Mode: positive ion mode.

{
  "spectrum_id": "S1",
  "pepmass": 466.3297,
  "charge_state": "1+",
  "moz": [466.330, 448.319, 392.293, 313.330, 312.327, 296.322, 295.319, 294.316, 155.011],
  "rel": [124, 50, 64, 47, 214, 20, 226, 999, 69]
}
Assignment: Likely formula C23H48NO6P ([M+H]+, ion C23H49NO6P+). It comes off at 7.8 min.
Candidates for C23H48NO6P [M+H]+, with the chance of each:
CCCCCCCCC=CCCCCCCCCNCCOP(=O)(O)OCC(O)CO (in silico): 0.09
other: 0.91
Annotated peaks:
155.011 C3H8O5P+
294.316 C20H40N+
312.327 C20H42NO+
392.293 C20H43NO4P+ (C3H6O2 lost)
448.319 C23H47NO5P+ (H2O lost)
466.330 precursor

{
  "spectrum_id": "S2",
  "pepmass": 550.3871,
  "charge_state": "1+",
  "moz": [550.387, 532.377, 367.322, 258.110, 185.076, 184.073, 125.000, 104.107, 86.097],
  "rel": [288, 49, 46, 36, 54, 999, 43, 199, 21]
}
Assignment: lysophosphatidylcholine; LPC 20:1; C28H56NO7P; [M+H]+. It comes off at 7.8 min.
Annotated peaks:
104.107 C5H14NO+
125.000 C2H6O4P+
367.322 C23H43O3+
532.377 C28H55NO6P+ (H2O lost)
550.387 precursor

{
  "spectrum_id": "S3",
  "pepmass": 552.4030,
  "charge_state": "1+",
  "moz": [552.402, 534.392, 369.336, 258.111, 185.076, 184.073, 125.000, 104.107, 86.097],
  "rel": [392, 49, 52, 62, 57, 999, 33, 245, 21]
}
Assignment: LPC 20:0, C28H58NO7P, [M+H]+; lysophosphatidylcholine by its class-specific fragments. It comes off at 7.8 min.
Annotated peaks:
104.107 C5H14NO+
258.111 C8H21NO6P+
369.336 C23H45O3+
534.392 C28H57NO6P+ (H2O lost)
552.402 precursor

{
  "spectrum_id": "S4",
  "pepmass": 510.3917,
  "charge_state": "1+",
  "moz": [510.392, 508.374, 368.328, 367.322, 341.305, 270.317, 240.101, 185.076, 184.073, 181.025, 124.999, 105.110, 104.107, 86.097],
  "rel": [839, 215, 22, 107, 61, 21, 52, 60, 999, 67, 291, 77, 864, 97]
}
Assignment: Level 3: C26H56NO6P | [M+H]+ | LPC O-18:0 or isomer. Branching and the place of the chain on the backbone are not determined. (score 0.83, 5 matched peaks). It comes off at 7.8 min.
Annotated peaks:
86.097 C5H12N+
104.107 C5H14NO+
124.999 C2H6O4P+
510.392 precursor

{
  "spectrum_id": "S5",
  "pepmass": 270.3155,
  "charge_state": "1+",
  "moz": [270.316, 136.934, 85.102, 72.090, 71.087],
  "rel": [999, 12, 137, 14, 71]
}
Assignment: Ion formula C18H40N+; adduct and structure open. Class: Organonitrogen compounds. It comes off at 7.9 min.
Annotated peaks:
85.102 C6H13+
270.316 precursor

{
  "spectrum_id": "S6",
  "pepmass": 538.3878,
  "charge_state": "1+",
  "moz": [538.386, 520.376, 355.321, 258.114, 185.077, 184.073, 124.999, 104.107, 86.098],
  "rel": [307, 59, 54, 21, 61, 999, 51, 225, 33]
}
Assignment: [M+H]+ of LPC 19:0, C27H56NO7P (rule-based lipid annotation). It comes off at 7.9 min.
Annotated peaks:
104.107 C5H14NO+
355.321 C22H43O3+
520.376 C27H55NO6P+ (H2O lost)
538.386 precursor

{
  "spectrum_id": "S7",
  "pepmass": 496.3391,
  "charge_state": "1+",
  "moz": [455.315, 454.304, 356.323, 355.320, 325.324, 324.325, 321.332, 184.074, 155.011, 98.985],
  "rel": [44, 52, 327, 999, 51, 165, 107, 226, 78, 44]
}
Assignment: Ion formula C24H51NO7P+; adduct and structure open. Class: Glycerophospholipids. It comes off at 7.9 min.
Annotated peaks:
155.011 C3H8O5P+
355.320 C22H43O3+
455.315 C22H48O7P+ (C2H3N lost)

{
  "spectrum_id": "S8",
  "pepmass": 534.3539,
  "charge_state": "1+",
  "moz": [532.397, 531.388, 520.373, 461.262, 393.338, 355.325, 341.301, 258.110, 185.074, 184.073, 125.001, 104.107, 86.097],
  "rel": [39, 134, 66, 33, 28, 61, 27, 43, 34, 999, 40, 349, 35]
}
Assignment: Lipid: LPC 19:2 (C27H52NO7P, [M+H]+). The chain is known only by its carbons and double bonds. It comes off at 8.0 min.
Annotated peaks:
104.107 C5H14NO+
258.110 C8H21NO6P+

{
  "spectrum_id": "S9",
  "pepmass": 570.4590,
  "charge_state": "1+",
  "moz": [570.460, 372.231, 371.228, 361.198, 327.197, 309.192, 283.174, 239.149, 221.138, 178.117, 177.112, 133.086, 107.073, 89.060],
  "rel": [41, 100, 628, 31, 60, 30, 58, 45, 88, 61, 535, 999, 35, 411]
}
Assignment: Likely formula C29H60O9 ([M+NH4]+, ion C29H64NO9+). Class: Organooxygen compounds. It comes off at 8.1 min.
Candidates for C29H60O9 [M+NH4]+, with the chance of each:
CCCCCCCCCCCC(C)OCCOCCOCCOCCOCCOCCOCCOCCO: 0.26
CCCCCCCCCCCCCOCCOCCOCCOCCOCCOCCOCCOCCO: 0.14
CCCCCCCCCCC(CC)OCCOCCOCCOCCOCCOCCOCCOCCO (in silico): 0.04
CCCCCCC(CCCCCC)OCCOCCOCCOCCOCCOCCOCCOCCO (in silico): 0.03
other: 0.53
Annotated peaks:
89.060 C4H9O2+
133.086 C6H13O3+
177.112 C8H17O4+
221.138 C10H21O5+
239.149 C10H23O6+
371.228 C16H35O9+
570.460 precursor

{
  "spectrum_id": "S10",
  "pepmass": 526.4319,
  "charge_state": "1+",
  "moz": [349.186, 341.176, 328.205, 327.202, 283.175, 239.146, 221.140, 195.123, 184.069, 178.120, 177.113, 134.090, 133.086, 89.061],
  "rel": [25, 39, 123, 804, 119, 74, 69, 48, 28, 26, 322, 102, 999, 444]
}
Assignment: Likely formula C27H56O8 ([M+NH4]+, ion C27H60NO8+). It comes off at 8.1 min.
Candidates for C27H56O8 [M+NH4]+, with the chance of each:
CCCCCCCCCCCCCOCCOCCOCCOCCOCCOCCOCCO: 0.19
CCCCCCCCCCCC(C)OCCOCCOCCOCCOCCOCCOCCO (in silico): 0.10
other: 0.71
Annotated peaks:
195.123 C8H19O5+
283.175 C12H27O7+
327.202 C14H31O8+

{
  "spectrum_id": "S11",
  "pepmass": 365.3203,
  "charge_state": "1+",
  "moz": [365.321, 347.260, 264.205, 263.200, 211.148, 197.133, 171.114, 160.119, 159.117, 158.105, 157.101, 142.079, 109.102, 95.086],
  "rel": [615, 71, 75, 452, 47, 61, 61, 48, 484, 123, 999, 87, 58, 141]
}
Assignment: Ion formula C27H41+; adduct and structure open. This ion alone may not settle the call. It comes off at 8.3 min.
Annotated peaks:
95.086 C7H11+
109.102 C8H13+
157.101 C12H13+
159.117 C12H15+
197.133 C15H17+
211.148 C16H19+
365.321 precursor

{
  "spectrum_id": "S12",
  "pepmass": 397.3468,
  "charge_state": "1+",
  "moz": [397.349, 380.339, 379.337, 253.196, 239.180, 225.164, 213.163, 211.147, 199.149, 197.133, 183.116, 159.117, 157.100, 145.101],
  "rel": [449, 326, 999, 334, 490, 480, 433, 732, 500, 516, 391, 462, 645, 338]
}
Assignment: Ion formula C28H45O+; adduct and structure open. Class: Steroids and steroid derivatives. It comes off at 8.5 min.
Annotated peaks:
145.101 C11H13+
159.117 C12H15+
183.116 C14H15+
197.133 C15H17+
199.149 C15H19+
213.163 C16H21+
225.164 C17H21+
239.180 C18H23+
253.196 C19H25+
379.337 C28H43+ (H2O lost)
397.349 precursor

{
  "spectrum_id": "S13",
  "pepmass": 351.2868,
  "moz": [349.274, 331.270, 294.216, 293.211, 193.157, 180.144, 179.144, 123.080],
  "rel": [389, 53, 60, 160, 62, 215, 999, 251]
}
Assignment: Not annotated. It comes off at 9.1 min.

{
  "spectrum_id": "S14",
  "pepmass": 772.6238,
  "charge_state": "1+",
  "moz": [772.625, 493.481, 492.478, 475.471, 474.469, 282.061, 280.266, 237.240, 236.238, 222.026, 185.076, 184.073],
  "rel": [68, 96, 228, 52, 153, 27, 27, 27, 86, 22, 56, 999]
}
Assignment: ether phosphatidylcholine; PC O-36:2; C44H86NO7P; [M+H]+. It comes off at 9.4 min.
Annotated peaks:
236.238 C16H30N+
474.469 C32H60NO+
492.478 C32H62NO2+
772.625 precursor

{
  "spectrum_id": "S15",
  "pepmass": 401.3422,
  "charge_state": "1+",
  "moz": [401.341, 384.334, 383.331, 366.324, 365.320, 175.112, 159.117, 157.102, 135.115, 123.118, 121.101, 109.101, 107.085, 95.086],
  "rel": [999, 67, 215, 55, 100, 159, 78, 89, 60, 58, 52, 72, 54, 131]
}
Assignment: Ion formula C27H45O2+; adduct and structure open. It comes off at 9.5 min.
Candidates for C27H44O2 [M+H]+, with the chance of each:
7-Oxocholesterol, CC(C)CCCC(C)C1CCC2C3C(=O)C=C4CC(O)CCC4(C)C3CCC12C: 0.09
alfacalcidol, C=C1C(=CC=C2CCCC3(C)C2CCC3C(C)CCCC(C)C)CC(O)CC1O: 0.08
Calcidiol, C=C1CCC(O)CC1=CC=C1CCCC2(C)C1CCC2C(C)CCCC(C)(C)O: 0.03
other: 0.80
Annotated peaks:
95.086 C7H11+
109.101 C8H13+
121.101 C9H13+
123.118 C9H15+
157.102 C12H13+
159.117 C12H15+
175.112 C12H15O+
365.320 C27H41+ (2 H2O lost)
383.331 C27H43O+ (H2O lost)
401.341 precursor

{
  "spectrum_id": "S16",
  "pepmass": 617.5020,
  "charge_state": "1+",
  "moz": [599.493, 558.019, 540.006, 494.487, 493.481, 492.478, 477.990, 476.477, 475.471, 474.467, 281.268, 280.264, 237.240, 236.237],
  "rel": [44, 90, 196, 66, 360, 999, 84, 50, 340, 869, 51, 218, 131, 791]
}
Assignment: Likely formula C34H69N2O5P ([M+H]+, ion C34H70N2O5P+). It comes off at 9.5 min.
Candidates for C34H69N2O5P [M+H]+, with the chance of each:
CCCCCCCCCCCC=CC(O)C(COP(=O)(O)CCN)NC(=O)CCCCCCCCCCCCCCC (in silico): 0.22
other: 0.78
Annotated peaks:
236.237 C16H30N+
280.264 C18H34NO+
474.467 C32H60NO+
492.478 C32H62NO2+
599.493 C34H68N2O4P+ (H2O lost)

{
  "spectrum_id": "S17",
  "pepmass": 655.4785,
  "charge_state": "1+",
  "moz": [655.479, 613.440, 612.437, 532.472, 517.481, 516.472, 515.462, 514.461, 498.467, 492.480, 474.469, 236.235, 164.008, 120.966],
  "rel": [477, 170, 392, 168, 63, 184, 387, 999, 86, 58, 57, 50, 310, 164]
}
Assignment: Likely formula C34H69N2O6P ([M+Na]+, ion C34H69N2NaO6P+). It comes off at 9.5 min.
Annotated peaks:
164.008 C2H8NNaO4P+
236.235 C14H31NNa+
474.469 C32H60NO+
514.461 C32H61NNaO2+
532.472 C32H63NNaO3+
612.437 C32H64NNaO6P+ (C2H5N lost)
655.479 precursor

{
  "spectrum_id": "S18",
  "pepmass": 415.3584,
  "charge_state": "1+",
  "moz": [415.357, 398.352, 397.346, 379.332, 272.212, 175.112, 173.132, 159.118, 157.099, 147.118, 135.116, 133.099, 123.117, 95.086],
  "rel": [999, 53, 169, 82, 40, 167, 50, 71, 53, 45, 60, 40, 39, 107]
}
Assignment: Ion formula C28H47O2+; adduct and structure open. It comes off at 9.7 min.
Candidates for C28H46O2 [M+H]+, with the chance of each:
CC(C)CCCC(C)C1CCC2C3C(=O)C=C4C(C)(C)OCCC4(C)C3CCC12C: 0.08
CC(C)=C(C)CCC(C)C1C(O)CC2C3CC=C4CC(O)CCC4(C)C3CCC21C: 0.07
CCC(C)CCCC(C)C1CCC2C3C(O)C=C4CC(=O)CCC4(C)C3CCC12C: 0.06
CC(C)C(C)CCC(C)C1CCC2C3CC(=O)C4=CC(O)CCC4(C)C3CCC12C: 0.03
other: 0.76
Annotated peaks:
95.086 C7H11+
123.117 C9H15+
173.132 C13H17+
175.112 C12H15O+
397.346 C28H45O+ (H2O lost)
415.357 precursor

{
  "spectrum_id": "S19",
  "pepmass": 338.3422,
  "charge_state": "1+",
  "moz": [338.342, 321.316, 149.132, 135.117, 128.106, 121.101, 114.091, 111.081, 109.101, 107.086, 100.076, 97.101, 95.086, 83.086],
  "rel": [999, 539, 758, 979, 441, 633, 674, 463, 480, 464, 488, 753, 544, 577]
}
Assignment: Lipid FA 22:1 amide (C22H43NO, [M+H]+), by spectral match. It comes off at 9.7 min.
Annotated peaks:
83.086 C6H11+
95.086 C7H11+
97.101 C7H13+
100.076 C5H10NO+
107.086 C8H11+
109.101 C8H13+
111.081 C7H11O+
114.091 C6H12NO+
121.101 C9H13+
128.106 C7H14NO+
135.117 C10H15+
149.132 C11H17+
321.316 C22H41O+ (NH3 lost)
338.342 precursor

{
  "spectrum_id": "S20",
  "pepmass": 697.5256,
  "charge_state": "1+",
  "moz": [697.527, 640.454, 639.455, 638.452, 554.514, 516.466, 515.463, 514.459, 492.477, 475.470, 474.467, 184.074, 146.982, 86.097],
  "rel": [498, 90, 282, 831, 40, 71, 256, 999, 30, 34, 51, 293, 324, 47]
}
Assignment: Likely formula C37H75N2O6P ([M+Na]+, ion C37H75N2NaO6P+). It comes off at 9.8 min.
Annotated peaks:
86.097 C5H12N+
146.982 C2H5NaO4P+
474.467 C32H60NO+
514.459 C32H61NNaO2+
638.452 C34H66NNaO6P+ (C3H9N lost)
697.527 precursor

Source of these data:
Source given for the study: food metagenome
Instrument: maXis
Study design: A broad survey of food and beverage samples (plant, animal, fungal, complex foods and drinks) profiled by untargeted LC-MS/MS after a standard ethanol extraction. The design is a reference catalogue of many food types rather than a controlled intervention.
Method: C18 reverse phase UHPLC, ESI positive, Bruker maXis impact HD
Extract: ethanol-water (19:1)
Setting: solid material, frozen
Material: Snails_cooked_NS_as_to_cooking_method
Title: GFOP - Food - Beverage - Data set 1
Accession: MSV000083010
